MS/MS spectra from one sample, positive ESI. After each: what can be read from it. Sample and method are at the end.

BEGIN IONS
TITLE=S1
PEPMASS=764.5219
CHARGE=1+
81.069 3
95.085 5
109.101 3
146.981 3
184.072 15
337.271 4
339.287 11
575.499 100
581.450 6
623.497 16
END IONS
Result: The ion is C41H76NNaO8P+. Likely class: Glycerophospholipids. Another ion of the same compound would help confirm this. Confidence 0.91. Retention time: 619 s. Collision energy 27.
Peak assignments: 95.085: C7H11+; 339.287: C21H39O3+

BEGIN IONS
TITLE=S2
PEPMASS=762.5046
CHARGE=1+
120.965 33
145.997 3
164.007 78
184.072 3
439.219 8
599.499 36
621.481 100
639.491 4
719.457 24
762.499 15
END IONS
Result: Ion C41H74NNaO8P+, likely [M+Na]+ of C41H74NO8P; structure open. Likely class: Glycerophospholipids. Confidence 0.94. Retention time: 622 s. Collision energy 27.
Peak assignments: 164.007: C2H8NNaO4P+; 439.219: C21H37NaO6P+; 621.481: C39H66NaO4+; 719.457: C39H69NaO8P+ loss of C2H5N; 762.499: C41H74NNaO8P+ precursor

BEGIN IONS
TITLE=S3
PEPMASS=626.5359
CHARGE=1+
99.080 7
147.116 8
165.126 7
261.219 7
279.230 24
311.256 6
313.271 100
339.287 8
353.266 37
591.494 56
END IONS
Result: Ion formula probably C37H72NO6+. Retention time: 622 s. Collision energy 27.
Peak assignments: 99.080: C6H11O+; 147.116: C11H15+; 165.126: C11H17O+; 261.219: C18H29O+; 279.230: C18H31O2+; 311.256: C19H35O3+; 313.271: C19H37O3+; 339.287: C21H39O3+; 353.266: C21H37O4+; 591.494: C37H67O5+ loss of H2O + NH3

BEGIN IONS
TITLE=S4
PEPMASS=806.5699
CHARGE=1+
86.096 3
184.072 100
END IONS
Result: Lipid PC 38:6 (C46H80NO8P, [M+H]+); chains and positions are not fixed. Confidence 0.96. Retention time: 622 s. Collision energy 27.
Peak assignments: 184.072: C5H15NO4P+

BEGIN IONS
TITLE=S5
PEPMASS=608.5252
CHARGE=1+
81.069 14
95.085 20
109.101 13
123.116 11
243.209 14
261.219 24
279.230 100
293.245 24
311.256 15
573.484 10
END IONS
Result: The ion is C37H70NO5+. Confidence 0.93. Retention time: 623 s. Collision energy 27.
Peak assignments: 81.069: C6H9+; 95.085: C7H11+; 109.101: C8H13+; 123.116: C9H15+; 243.209: C18H27+; 261.219: C18H29O+; 279.230: C18H31O2+; 293.245: C19H33O2+; 311.256: C19H35O3+; 573.484: C37H65O4+ loss of H2O + NH3

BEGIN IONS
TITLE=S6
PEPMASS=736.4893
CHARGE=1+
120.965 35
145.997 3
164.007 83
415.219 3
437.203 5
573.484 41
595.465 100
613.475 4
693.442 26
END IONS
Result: Ion C39H72NNaO8P+, likely [M+Na]+ of C39H72NO8P; structure open. Likely class: Glycerophospholipids. Confidence 0.99. Retention time: 623 s. Collision energy 27.
Peak assignments: 164.007: C2H8NNaO4P+; 437.203: C21H35NaO6P+; 595.465: C37H64NaO4+; 693.442: C37H67NaO8P+ loss of C2H5N

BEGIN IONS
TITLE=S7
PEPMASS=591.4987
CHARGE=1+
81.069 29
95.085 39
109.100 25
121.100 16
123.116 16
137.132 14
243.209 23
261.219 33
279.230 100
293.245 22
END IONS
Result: Ion formula probably C37H67O5+. Confidence 0.80. Retention time: 623 s. Collision energy 27.
Peak assignments: 81.069: C6H9+; 95.085: C7H11+; 109.100: C8H13+; 121.100: C9H13+; 123.116: C9H15+; 137.132: C10H17+; 243.209: C18H27+; 261.219: C18H29O+; 279.230: C18H31O2+; 293.245: C19H33O2+

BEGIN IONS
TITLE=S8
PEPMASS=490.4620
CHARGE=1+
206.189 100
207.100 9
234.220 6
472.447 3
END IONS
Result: The ion is C32H60NO2+. Likely class: Fatty Acyls. Confidence 0.93. Retention time: 625 s. Collision energy 27.
Peak assignments: 206.189: C14H24N+; 234.220: C16H28N+

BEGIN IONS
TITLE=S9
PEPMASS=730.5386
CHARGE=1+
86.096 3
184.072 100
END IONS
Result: The ion is C40H77NO8P+. Likely class: Glycerophospholipids. Confidence 1.00. Retention time: 625 s. Collision energy 27.
Peak assignments: 184.072: C5H15NO4P+

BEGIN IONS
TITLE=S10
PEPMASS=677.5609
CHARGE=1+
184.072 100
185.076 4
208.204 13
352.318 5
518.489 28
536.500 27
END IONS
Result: Fragments are those of a sphingomyelin. Mass fits SM 32:0;O2, C37H77N2O6P, as [M+H]+. Retention time: 626 s. Collision energy 27.
Peak assignments: 184.072: C5H15NO4P+; 208.204: C14H26N+; 352.318: C22H42NO2+; 518.489: C34H64NO2+; 536.500: C34H66NO3+

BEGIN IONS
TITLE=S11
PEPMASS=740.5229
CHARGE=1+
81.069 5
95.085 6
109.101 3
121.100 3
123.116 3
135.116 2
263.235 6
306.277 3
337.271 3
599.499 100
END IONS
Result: Lipid: PE 36:4 (C41H74NO8P, [M+H]+). Retention time: 627 s. Collision energy 27.
Peak assignments: 81.069: C6H9+; 95.085: C7H11+; 263.235: C18H31O+; 599.499: C39H67O4+

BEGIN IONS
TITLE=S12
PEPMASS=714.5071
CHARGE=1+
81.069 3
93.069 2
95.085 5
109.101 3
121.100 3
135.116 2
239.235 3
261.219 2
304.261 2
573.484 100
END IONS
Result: phosphatidylethanolamine; PE 34:3; C39H72NO8P; [M+H]+. Retention time: 628 s. Collision energy 27.
Peak assignments: 95.085: C7H11+; 573.484: C37H65O4+

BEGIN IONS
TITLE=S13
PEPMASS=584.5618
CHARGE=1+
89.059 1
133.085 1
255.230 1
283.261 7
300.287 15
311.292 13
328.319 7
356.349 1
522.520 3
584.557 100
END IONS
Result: Ion formula probably C36H74NO4+. Confidence 0.73. Retention time: 629 s. Collision energy 27.
Peak assignments: 255.230: C16H31O2+; 283.261: C18H35O2+; 300.287: C18H38NO2+; 311.292: C20H39O2+; 328.319: C20H42NO2+; 356.349: C22H46NO2+; 522.520: C34H68NO2+ loss of C2H6O2; 584.557: C36H74NO4+ precursor

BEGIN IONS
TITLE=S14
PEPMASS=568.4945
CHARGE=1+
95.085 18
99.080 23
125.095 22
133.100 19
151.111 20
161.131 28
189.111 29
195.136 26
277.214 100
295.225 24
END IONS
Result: Ion formula probably C34H66NO5+. Confidence 0.69. Retention time: 631 s. Collision energy 27.
Peak assignments: 95.085: C7H11+; 99.080: C6H11O+; 125.095: C8H13O+; 133.100: C10H13+; 151.111: C10H15O+; 161.131: C12H17+; 189.111: C9H17O4+; 195.136: C12H19O2+; 277.214: C18H29O2+; 295.225: C18H31O3+

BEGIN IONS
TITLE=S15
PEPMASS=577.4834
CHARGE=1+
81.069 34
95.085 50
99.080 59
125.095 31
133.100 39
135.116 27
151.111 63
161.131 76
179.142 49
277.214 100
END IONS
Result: Ion formula probably C36H65O5+. Confidence 0.63. Retention time: 632 s. Collision energy 27.
Peak assignments: 81.069: C6H9+; 95.085: C7H11+; 99.080: C6H11O+; 125.095: C8H13O+; 133.100: C10H13+; 135.116: C10H15+; 151.111: C10H15O+; 161.131: C12H17+; 179.142: C12H19O+; 277.214: C18H29O2+

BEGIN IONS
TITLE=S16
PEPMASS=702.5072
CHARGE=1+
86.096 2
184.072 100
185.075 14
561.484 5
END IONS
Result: Ion C38H73NO8P+, likely [M+H]+ of C38H72NO8P; structure open. Likely class: Glycerophospholipids. Confidence 1.00. Retention time: 632 s. Collision energy 27.
Peak assignments: 184.072: C5H15NO4P+; 561.484: C36H65O4+

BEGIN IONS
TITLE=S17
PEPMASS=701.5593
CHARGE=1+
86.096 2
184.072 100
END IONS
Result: Ion C39H78N2O6P+, likely [M+H]+ of C39H77N2O6P; structure open. Likely class: Sphingolipids. Confidence 1.00. Retention time: 634 s. Collision energy 27.
Peak assignments: 184.072: C5H15NO4P+

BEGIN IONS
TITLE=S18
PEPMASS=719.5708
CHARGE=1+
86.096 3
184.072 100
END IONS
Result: Ion C39H80N2O7P+, likely [M+H]+ of C39H79N2O7P; structure open. Confidence 0.91. Retention time: 634 s. Collision energy 27.
Peak assignments: 184.072: C5H15NO4P+

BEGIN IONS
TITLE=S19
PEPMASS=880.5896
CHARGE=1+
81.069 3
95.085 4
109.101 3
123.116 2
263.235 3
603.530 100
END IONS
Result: Level 3: PI 36:2 | C45H83O13P | [M+NH4]+. Only the total of carbons and double bonds is known. Retention time: 639 s. Collision energy 27.
Peak assignments: 603.530: C39H71O4+

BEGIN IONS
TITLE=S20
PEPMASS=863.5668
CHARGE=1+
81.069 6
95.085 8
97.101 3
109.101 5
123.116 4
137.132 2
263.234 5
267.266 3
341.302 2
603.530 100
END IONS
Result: Ion C45H84O13P+, likely [M+H]+ of C45H83O13P; structure open. Likely class: Glycerophospholipids. Confidence 0.91. Retention time: 641 s. Collision energy 27.
Peak assignments: 81.069: C6H9+; 95.085: C7H11+; 109.101: C8H13+; 263.234: C18H31O+; 603.530: C39H71O4+

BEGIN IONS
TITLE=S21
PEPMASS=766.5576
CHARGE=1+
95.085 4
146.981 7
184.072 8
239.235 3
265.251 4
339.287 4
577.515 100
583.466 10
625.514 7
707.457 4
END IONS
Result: Ion C40H81NO10P+, likely [M+NH4]+ of C40H77O10P; structure open. Likely class: Glycerophospholipids. Confidence 0.97. Retention time: 643 s. Collision energy 27.
Peak assignments: 184.072: C5H15NO4P+; 577.515: C37H69O4+; 583.466: C31H68O7P+; 625.514: C34H74O7P+

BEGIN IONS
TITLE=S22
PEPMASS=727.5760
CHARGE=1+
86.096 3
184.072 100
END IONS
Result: Ion C41H80N2O6P+, likely [M+H]+ of C41H79N2O6P; structure open. Likely class: Sphingolipids. Confidence 0.98. Retention time: 645 s. Collision energy 27.
Peak assignments: 184.072: C5H15NO4P+

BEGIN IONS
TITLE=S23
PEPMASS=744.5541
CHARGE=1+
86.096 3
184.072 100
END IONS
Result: Ion C41H79NO8P+, likely [M+H]+ of C41H78NO8P; structure open. Likely class: Glycerophospholipids. Confidence 1.00. Retention time: 646 s. Collision energy 27.
Peak assignments: 184.072: C5H15NO4P+

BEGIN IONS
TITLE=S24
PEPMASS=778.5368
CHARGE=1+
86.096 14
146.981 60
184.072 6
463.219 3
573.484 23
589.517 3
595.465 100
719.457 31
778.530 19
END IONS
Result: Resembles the [M+Na]+ spectrum of PC 34:1 (m/z 782.5670); the precursor differs by -H4. So [M+Na]+ of C42H78NO8P. Probably four fewer hydrogens (two more double bonds or rings); the site is not known. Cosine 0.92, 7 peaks. Retention time: 648 s. Collision energy 27.
Peak assignments: 86.096: C5H12N+; 146.981: C2H5NaO4P+; 463.219: C23H37NaO6P+; 719.457: C39H69NaO8P+ loss of C3H9N; 778.530: C42H78NNaO8P+ precursor

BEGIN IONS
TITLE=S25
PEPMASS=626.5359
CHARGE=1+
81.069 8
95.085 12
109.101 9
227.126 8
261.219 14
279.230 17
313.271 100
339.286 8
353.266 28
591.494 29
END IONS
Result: Ion formula probably C37H72NO6+. Retention time: 648 s. Collision energy 27.
Peak assignments: 81.069: C6H9+; 95.085: C7H11+; 109.101: C8H13+; 227.126: C12H19O4+; 261.219: C18H29O+; 279.230: C18H31O2+; 313.271: C19H37O3+; 339.286: C21H39O3+; 353.266: C21H37O4+; 591.494: C37H67O5+ loss of H2O + NH3

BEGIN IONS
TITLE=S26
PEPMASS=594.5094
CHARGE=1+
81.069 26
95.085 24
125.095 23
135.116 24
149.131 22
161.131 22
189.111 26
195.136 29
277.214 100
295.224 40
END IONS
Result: Ion C36H68NO5+, likely [M+NH4]+ of C36H64O5; structure open. Confidence 0.91. Retention time: 648 s. Collision energy 27.
Peak assignments: 81.069: C6H9+; 95.085: C7H11+; 125.095: C8H13O+; 135.116: C10H15+; 149.131: C11H17+; 161.131: C12H17+; 189.111: C9H17O4+; 195.136: C12H19O2+; 277.214: C18H29O2+; 295.224: C18H31O3+

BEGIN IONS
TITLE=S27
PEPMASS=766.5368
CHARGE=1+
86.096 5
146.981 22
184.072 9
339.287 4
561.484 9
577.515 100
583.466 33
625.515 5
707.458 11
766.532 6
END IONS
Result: The ion is C41H78NNaO8P+. Likely class: Glycerophospholipids. Confidence 0.97. Retention time: 649 s. Collision energy 27.
Peak assignments: 86.096: C5H12N+; 146.981: C2H5NaO4P+; 339.287: C21H39O3+; 707.458: C38H69NaO8P+ loss of C3H9N; 766.532: C41H78NNaO8P+ precursor

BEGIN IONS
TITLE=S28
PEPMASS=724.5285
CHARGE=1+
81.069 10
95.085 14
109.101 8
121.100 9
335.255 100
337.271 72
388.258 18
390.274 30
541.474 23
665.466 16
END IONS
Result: Ion C41H75NO7P+, likely [M+H]+ of C41H74NO7P; structure open. Likely class: Glycerophospholipids. Confidence 0.95. Retention time: 649 s. Collision energy 27.
Peak assignments: 81.069: C6H9+; 95.085: C7H11+; 109.101: C8H13+; 121.100: C9H13+; 335.255: C21H35O3+; 337.271: C21H37O3+; 388.258: C20H39NO4P+; 390.274: C20H41NO4P+; 541.474: C40H61+

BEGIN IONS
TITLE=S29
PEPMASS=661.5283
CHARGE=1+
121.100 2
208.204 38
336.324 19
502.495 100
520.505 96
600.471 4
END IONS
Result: C36H73N2O6P, [M+H]+: PE-Cer 14:1;O2/20:0 or an isomer (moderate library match). (ceramide phosphoethanolamine). Retention time: 651 s. Collision energy 27.
Peak assignments: 121.100: C9H13+; 502.495: C34H64NO+; 520.505: C34H66NO2+; 600.471: C34H67NO5P+ loss of C2H7NO

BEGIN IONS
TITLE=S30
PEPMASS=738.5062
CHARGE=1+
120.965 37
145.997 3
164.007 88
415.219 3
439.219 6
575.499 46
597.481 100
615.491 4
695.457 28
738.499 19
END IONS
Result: Ion C39H74NNaO8P+, likely [M+Na]+ of C39H74NO8P; structure open. Likely class: Glycerophospholipids. Confidence 0.94. Retention time: 654 s. Collision energy 27.
Peak assignments: 164.007: C2H8NNaO4P+; 439.219: C21H37NaO6P+; 597.481: C37H66NaO4+; 695.457: C37H69NaO8P+ loss of C2H5N; 738.499: C39H74NNaO8P+ precursor

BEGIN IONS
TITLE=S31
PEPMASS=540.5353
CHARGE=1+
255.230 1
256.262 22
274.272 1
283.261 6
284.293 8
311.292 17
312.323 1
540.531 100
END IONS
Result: The ion is C34H70NO3+. Confidence 0.99. Retention time: 654 s. Collision energy 27.
Peak assignments: 256.262: C16H34NO+; 274.272: C16H36NO2+; 283.261: C18H35O2+; 284.293: C18H38NO+; 311.292: C20H39O2+; 540.531: C34H70NO3+ precursor

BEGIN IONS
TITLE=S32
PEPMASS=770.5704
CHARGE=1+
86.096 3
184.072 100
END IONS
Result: The ion is C43H81NO8P+. Likely class: Glycerophospholipids. Confidence 0.99. Retention time: 655 s. Collision energy 27.
Peak assignments: 184.072: C5H15NO4P+

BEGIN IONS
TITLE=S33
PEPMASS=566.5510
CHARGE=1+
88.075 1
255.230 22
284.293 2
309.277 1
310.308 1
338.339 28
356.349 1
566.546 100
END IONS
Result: Ion formula probably C36H72NO3+. Confidence 0.78. Retention time: 655 s. Collision energy 27.
Peak assignments: 255.230: C16H31O2+; 284.293: C18H38NO+; 309.277: C20H37O2+; 338.339: C22H44NO+; 356.349: C22H46NO2+; 566.546: C36H72NO3+ precursor

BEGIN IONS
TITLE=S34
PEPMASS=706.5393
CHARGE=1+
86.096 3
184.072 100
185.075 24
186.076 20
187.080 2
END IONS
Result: Ion C38H77NO8P+, likely [M+H]+ of C38H76NO8P; structure open. Likely class: Glycerophospholipids. Confidence 0.96. Retention time: 656 s. Collision energy 27.
Peak assignments: 184.072: C5H15NO4P+

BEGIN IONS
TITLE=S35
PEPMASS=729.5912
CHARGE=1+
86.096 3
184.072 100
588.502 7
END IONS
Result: Lipid SM 36:2;O2 (C41H81N2O6P, [M+H]+); chains and positions are not fixed. Confidence 0.98. Retention time: 657 s. Collision energy 27.
Peak assignments: 184.072: C5H15NO4P+

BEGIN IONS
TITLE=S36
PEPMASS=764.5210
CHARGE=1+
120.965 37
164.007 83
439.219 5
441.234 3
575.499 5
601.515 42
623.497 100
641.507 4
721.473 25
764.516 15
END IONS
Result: Ion C41H76NNaO8P+, likely [M+Na]+ of C41H76NO8P; structure open. Likely class: Glycerophospholipids. Confidence 0.98. Retention time: 658 s. Collision energy 27.
Peak assignments: 164.007: C2H8NNaO4P+; 439.219: C21H37NaO6P+; 623.497: C39H68NaO4+; 721.473: C39H71NaO8P+ loss of C2H5N; 764.516: C41H76NNaO8P+ precursor

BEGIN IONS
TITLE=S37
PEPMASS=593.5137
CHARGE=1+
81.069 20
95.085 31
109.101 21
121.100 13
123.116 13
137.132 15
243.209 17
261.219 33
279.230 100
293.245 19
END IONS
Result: The ion is C37H69O5+. Likely class: Fatty Acyls. Confidence 0.93. Retention time: 659 s. Collision energy 27.
Peak assignments: 81.069: C6H9+; 95.085: C7H11+; 109.101: C8H13+; 121.100: C9H13+; 123.116: C9H15+; 137.132: C10H17+; 243.209: C18H27+; 261.219: C18H29O+; 279.230: C18H31O2+; 293.245: C19H33O2+

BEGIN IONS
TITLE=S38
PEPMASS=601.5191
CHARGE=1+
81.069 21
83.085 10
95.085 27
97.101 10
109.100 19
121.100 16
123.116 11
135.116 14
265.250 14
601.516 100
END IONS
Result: The ion is C39H69O4+. Likely class: Glycerolipids. Confidence 1.00. Possibly an in-source product of S36. Retention time: 660 s. Collision energy 27.
Peak assignments: 81.069: C6H9+; 83.085: C6H11+; 95.085: C7H11+; 97.101: C7H13+; 109.100: C8H13+; 121.100: C9H13+; 123.116: C9H15+; 135.116: C10H15+; 265.250: C18H33O+; 601.516: C39H69O4+ precursor

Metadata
Species: Helicoverpa armigera
Mass spectrometer: Thermo Fusion Tribrid Orbitrap
Run details: method: positive mode; material: whole larvae; medium: artificial diet; time: late response (48 h); treatment: artificial diet with rCanPI-7 protease inhibitor; sample source: Late
Study: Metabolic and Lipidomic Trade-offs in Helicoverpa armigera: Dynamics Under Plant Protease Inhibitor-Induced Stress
